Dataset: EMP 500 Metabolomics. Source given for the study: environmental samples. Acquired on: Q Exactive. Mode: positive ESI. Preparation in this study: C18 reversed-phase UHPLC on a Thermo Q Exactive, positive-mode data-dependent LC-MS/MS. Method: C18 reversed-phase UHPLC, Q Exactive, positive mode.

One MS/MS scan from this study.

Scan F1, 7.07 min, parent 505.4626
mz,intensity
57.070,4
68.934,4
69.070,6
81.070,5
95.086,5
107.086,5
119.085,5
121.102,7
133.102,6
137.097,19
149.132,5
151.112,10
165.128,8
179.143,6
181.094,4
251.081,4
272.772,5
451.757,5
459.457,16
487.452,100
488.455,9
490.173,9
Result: Best ion formula, uncertain: C33H61O3+.
Fragment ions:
  57.070: C4H9+
  69.070: C5H9+
  81.070: C6H9+
  95.086: C7H11+
  107.086: C8H11+
  119.085: C9H11+
  121.102: C9H13+
  133.102: C10H13+
  137.097: C9H13O+
  149.132: C11H17+
  151.112: C10H15O+
  165.128: C11H17O+
  179.143: C12H19O+
  459.457: C32H59O+
  487.452: C33H59O2+
